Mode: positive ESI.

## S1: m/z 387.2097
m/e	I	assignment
67.055	4.3	C5H7+
81.070	6.5	C6H9+
99.081	6.1	C6H11O+
108.081	5.3	C7H10N+
111.027	55.3	C6H7S+
112.100	4.8
126.091	7.6	C7H12NO+
132.081	14.4	C9H10N+
140.053	4.2	C7H10NS+
140.107	18.4	C8H14NO+
144.924	3.7
206.099	11.5
224.110	7.1	C12H18NOS+
238.126	63.8
302.019	4.8
346.008	9.3
355.184	17.2
387.209	100.0	precursor
ID: Neutral formula C22H30N2O2S ([M+H]+); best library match Sufentanil, SMILES CCC(=O)N(c1ccccc1)C1(COC)CCN(CCc2cccs2)CC1. It comes off at 358 s.

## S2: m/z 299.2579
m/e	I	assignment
55.055	73.6	C4H7+
57.071	25.0	C4H9+
67.055	36.7	C5H7+
69.071	100.0	C5H9+
81.070	68.0	C6H9+
83.086	77.7	C6H11+
93.070	21.4	C7H9+
95.086	61.0	C7H11+
97.102	77.4	C7H13+
107.086	23.7	C8H11+
109.101	37.4	C8H13+
111.117	31.4	C8H15+
121.101	24.2	C9H13+
135.117	16.4	C10H15+
149.133	17.1	C11H17+
245.226	34.9
263.237	51.5
281.247	45.6
ID: The ion is C18H35O3+. (p = 1.00). It comes off at 705 s.

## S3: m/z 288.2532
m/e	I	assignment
57.071	7.1	C4H9+
70.066	12.6	C4H8N+
71.086	3.1	C5H11+
88.076	51.3	C4H10NO+
95.086	3.0	C7H11+
106.087	100.0	C4H12NO2+
226.894	3.2
227.200	17.1
288.253	41.1	precursor
ID: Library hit: Lauryl diethanolamide; C16H33NO3; [M+H]+; CCCCCCCCCCCC(=O)N(CCO)CCO. Branching and double-bond position are not determined by this spectrum. It comes off at 561 s.

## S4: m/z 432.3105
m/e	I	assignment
76.040	17.6	C2H6NO2+
81.070	9.8	C6H9+
93.070	6.3	C7H9+
95.086	7.0	C7H11+
105.070	5.3	C8H9+
107.086	8.3	C8H11+
109.101	5.0	C8H13+
119.086	5.3	C9H11+
133.101	7.5	C10H13+
145.101	5.4	C11H13+
147.117	5.9	C11H15+
158.081	5.3	C7H12NO3+
201.164	6.6	C15H21+
215.179	5.9	C16H23+
321.257	5.1
339.267	8.8
414.300	100.0
432.310	33.3	precursor
ID: Level 2: Glycoursodeoxycholic acid | C26H43NO5 | [M+H-H2O]+ | CC(CCC(=O)NCC(=O)O)C1CCC2C3C(O)CC4CC(O)CCC4(C)C3CCC12C. It comes off at 440 s.

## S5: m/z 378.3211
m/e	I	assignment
55.055	22.2	C4H7+
73.065	100.0	C4H9O+
145.122	26.3	C8H17O2+
361.293	6.1
378.320	4.2	precursor
ID: The ion is C20H44NO5+. (p = 0.98). It comes off at 649 s.
Possible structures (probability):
- 0.49 1,6,11,16,21-pentaoxacyclopentacosane, C1CCOCCCCOCCCCOCCCCOCCCCOC1 as [M+NH4]+
- 0.06 4-[4-[4-[4-(4-aminobutoxy)butoxy]butoxy]butoxy]butan-1-ol, NCCCCOCCCCOCCCCOCCCCOCCCCO as [M+H]+
- 0.45 none of these

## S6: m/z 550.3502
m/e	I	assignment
60.082	7.9	C3H10N+
86.097	35.4	C5H12N+
104.107	3.2
125.000	22.4	C2H6O4P+
184.073	100.0	C5H15NO4P+
550.350	66.1	precursor
ID: The ion is C27H53NO8P+. Likely class: Glycerophospholipids. (p = 1.00). It comes off at 726 s.

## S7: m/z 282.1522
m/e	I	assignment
67.055	4.5	C5H7+
91.055	51.1	C7H7+
105.070	62.7	C8H9+
108.048	5.7	C3H10NOS+
117.070	12.3	C9H9+
119.086	8.0	C9H11+
129.070	16.8	C10H9+
133.065	4.4	C9H9O+
142.078	7.2
147.117	11.9	C11H15+
157.101	7.0	C12H13+
162.091	3.8
175.112	61.1	C12H15O+
177.115	4.1
190.122	4.0	C12H16NO+
218.154	100.0	C14H20NO+
264.142	8.6	C15H22NOS+
282.152	54.8	precursor
ID: The ion is C15H24NO2S+. (p = 0.99). It comes off at 387 s.

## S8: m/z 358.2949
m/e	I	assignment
57.071	4.6	C4H9+
60.082	7.6	C3H10N+
71.086	3.9
85.029	100.0	C4H5O2+
206.117	9.0
299.222	3.3
358.294	74.8	precursor
ID: Level 3: CAR 13:0 | C20H39NO4 | [M+H]+. Branching and the place of the chain on the backbone are not determined. It comes off at 474 s.

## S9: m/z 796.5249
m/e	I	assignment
60.082	8.9	C3H10N+
71.074	7.9
86.097	51.0	C5H12N+
98.985	3.7
125.000	24.5
146.982	10.6
184.073	100.0
185.077	4.0
782.566	3.6
783.568	3.1
ID: Lipid PC 34:2 (C42H80NO8P, [M+K]+); chains and positions are not fixed. This ion alone may not settle the call. (p = 0.90). It comes off at 925 s.

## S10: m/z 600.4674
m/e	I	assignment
57.071	18.1	C4H9+
69.070	1.6
71.086	13.9	C5H11+
73.065	3.7	C4H9O+
85.102	8.4	C6H13+
87.044	2.9
89.060	39.6	C4H9O2+
97.101	1.3
117.091	1.7	C6H13O2+
133.086	10.3	C6H13O3+
177.112	1.3	C8H17O4+
299.138	1.5
583.441	8.1
600.467	100.0	precursor
ID: Putatively Polidocanol (C30H62O10, [M+NH4]+): CCCCCCCCCCCCOCCOCCOCCOCCOCCOCCOCCOCCOCCO The spectrum does not place double bonds or branches. It comes off at 786 s.

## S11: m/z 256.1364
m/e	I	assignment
55.019	6.1	C3H3O+
55.055	15.6	C4H7+
57.071	8.3	C4H9+
79.055	37.4	C6H7+
81.071	8.0	C6H9+
88.076	9.3	C4H10NO+
91.055	9.5	C7H7+
93.070	40.5	C7H9+
98.061	19.7	C5H8NO+
105.070	7.3	C8H9+
107.086	17.5	C8H11+
108.048	57.1	C3H10NOS+
111.068	7.8
121.101	19.7	C9H13+
131.086	7.3	C10H11+
149.096	33.5	C10H13O+
192.138	100.0	C12H18NO+
256.137	12.9	precursor
ID: The ion is C13H22NO2S+. (p = 0.96). It comes off at 362 s.

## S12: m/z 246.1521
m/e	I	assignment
55.019	19.2	C3H3O+
55.055	4.5	C4H7+
69.071	23.1	C5H9+
93.070	4.3	C7H9+
98.060	22.7	C5H8NO+
108.048	10.4	C3H10NOS+
139.112	19.2	C9H15O+
182.154	100.0	C11H20NO+
228.142	3.3
246.154	8.8	precursor
ID: C12H24NO2S+; most likely C12H23NO2S as [M+H]+. No structure assigned. (p = 0.92). It comes off at 376 s.

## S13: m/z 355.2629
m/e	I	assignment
67.055	7.9	C5H7+
81.070	23.6	C6H9+
91.055	6.9	C7H7+
93.070	10.8	C7H9+
95.086	11.7	C7H11+
105.070	16.0	C8H9+
107.086	10.1	C8H11+
119.086	9.6	C9H11+
121.101	7.3	C9H13+
131.086	9.1	C10H11+
133.101	12.5	C10H13+
135.117	6.5	C10H15+
145.101	19.8	C11H13+
147.117	13.2	C11H15+
159.117	25.3	C12H15+
161.132	9.5	C12H17+
173.132	7.0	C13H17+
355.263	100.0	precursor
ID: The ion is C24H35O2+. (p = 1.00). It comes off at 461 s.
Possible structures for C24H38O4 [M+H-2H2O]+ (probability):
- 0.22 Apocholic acid, CC(CCC(=O)O)C1CCC2=C3CCC4CC(O)CCC4(C)C3CC(O)C21C
- 0.11 CC(CCC(=O)O)C1CCC2C3C(O)CC4CCC=CC4(C)C3CC(O)C12C
- 0.67 none of these

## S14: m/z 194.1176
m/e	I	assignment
58.066	23.9	C3H8N+
82.934	9.8
107.050	8.5	C7H7O+
108.961	3.1
109.959	3.0
118.954	4.3
120.081	2.3
135.044	69.3	C8H7O2+
141.970	19.4
142.978	2.7
147.957	3.2
149.060	3.5	C9H9O2+
156.958	2.9
170.943	2.4
170.973	22.7
194.117	100.0	precursor
ID: The ion is C11H16NO2+. (p = 0.99). It comes off at 1036 s.
Possible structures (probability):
- 0.06 4-[2-(methylamino)propyl]benzoic acid, CNC(C)Cc1ccc(C(=O)O)cc1 as [M+H]+
- 0.06 3,4-Methylenedioxy-N-methylamphetamine (MDMA), CNC(C)Cc1ccc2c(c1)OCO2 as [M+H]+
- 0.05 (4-carboxyphenyl)methyl-trimethylazanium, C[N+](C)(C)Cc1ccc(C(=O)O)cc1 as [M]+
- 0.83 none of these

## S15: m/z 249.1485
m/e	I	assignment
79.055	12.0	C6H7+
81.071	27.5	C6H9+
91.055	16.2	C7H7+
93.070	100.0	C7H9+
95.086	20.5	C7H11+
105.070	20.2	C8H9+
107.086	28.6	C8H11+
109.065	15.7	C7H9O+
119.086	25.9	C9H11+
121.065	38.6	C8H9O+
121.101	48.8	C9H13+
133.101	12.9	C10H13+
135.081	11.9	C9H11O+
149.096	12.3	C10H13O+
163.148	18.7	C12H19+
165.055	22.9	C9H9O3+
175.148	18.6	C13H19+
203.143	12.0	C14H19O+
ID: The ion is C15H21O3+. (p = 1.00). It comes off at 465 s.

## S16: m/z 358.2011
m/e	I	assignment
60.082	14.5	C3H10N+
67.055	14.6	C5H7+
69.071	6.1	C5H9+
81.070	44.2	C6H9+
85.029	42.8	C4H5O2+
95.086	48.2	C7H11+
137.133	23.4	C10H17+
151.075	34.9	C9H11O2+
155.142	13.3
158.072	6.0
165.091	5.3	C10H13O2+
174.067	7.3
189.091	25.4	C12H13O2+
206.117	92.1	C12H16NO2+
255.022	20.5
301.028	5.7
327.158	5.4
358.201	100.0	precursor
ID: The ion is C21H28NO4+. (p = 1.00). It comes off at 370 s.

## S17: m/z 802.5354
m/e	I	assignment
57.071	6.6	C4H9+
60.082	3.5	C3H10N+
67.055	5.8	C5H7+
71.074	7.0
71.086	3.6	C5H11+
79.055	4.4	C6H7+
81.070	5.0	C6H9+
86.097	42.6	C5H12N+
91.055	5.8	C7H7+
93.070	3.4	C7H9+
95.086	4.5	C7H11+
125.000	11.2
131.085	2.6	C10H11+
146.982	31.3	C2H5NaO4P+
184.073	43.5
185.077	4.2
619.467	3.7
802.535	100.0	precursor
ID: The ion is C44H78NNaO8P+. Likely class: Glycerophospholipids. (p = 0.97). It comes off at 882 s.

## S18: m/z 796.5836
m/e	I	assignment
60.082	8.4	C3H10N+
71.074	4.0
86.097	41.3	C5H12N+
98.985	3.2
104.107	3.4
125.000	24.7	C2H6O4P+
184.073	100.0	C5H15NO4P+
ID: The ion is C45H83NO8P+. (p = 0.94). It comes off at 861 s.

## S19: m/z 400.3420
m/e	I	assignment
57.071	4.0
60.082	11.7	C3H10N+
85.029	100.0	C4H5O2+
86.097	3.8
184.073	4.9
256.003	4.2
370.245	3.6
379.249	6.0
379.752	3.2
400.342	65.3	precursor
ID: [M+H]+ of CAR 16:0, C23H45NO4 (rule-based lipid annotation). The spectrum gives chain length, not branching or attachment site. It comes off at 605 s.

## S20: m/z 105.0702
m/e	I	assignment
53.039	6.6	C4H5+
59.069	4.4
65.881	2.0
70.025	1.8
79.055	19.9	C6H7+
95.049	4.3
103.054	14.1
105.070	100.0	precursor
ID: The ion is C8H9+. (p = 1.00). It comes off at 380 s.

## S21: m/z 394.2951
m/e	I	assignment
55.055	3.4	C4H7+
57.034	2.9
60.082	12.4	C3H10N+
67.055	6.5	C5H7+
69.071	4.1	C5H9+
79.055	4.1	C6H7+
81.071	5.7	C6H9+
85.029	74.9	C4H5O2+
91.055	2.7
93.070	8.1	C7H9+
95.086	4.4	C7H11+
107.086	5.1	C8H11+
121.101	3.9	C9H13+
144.102	3.2	C7H14NO2+
394.295	100.0	precursor
ID: The ion is C23H40NO4+. (p = 1.00). It comes off at 486 s.

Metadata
Organism or sample type: Homo sapiens
Study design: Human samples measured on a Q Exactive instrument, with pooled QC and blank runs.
Method: Q Exactive
Title: data grenoble-08-06-2020-blabla
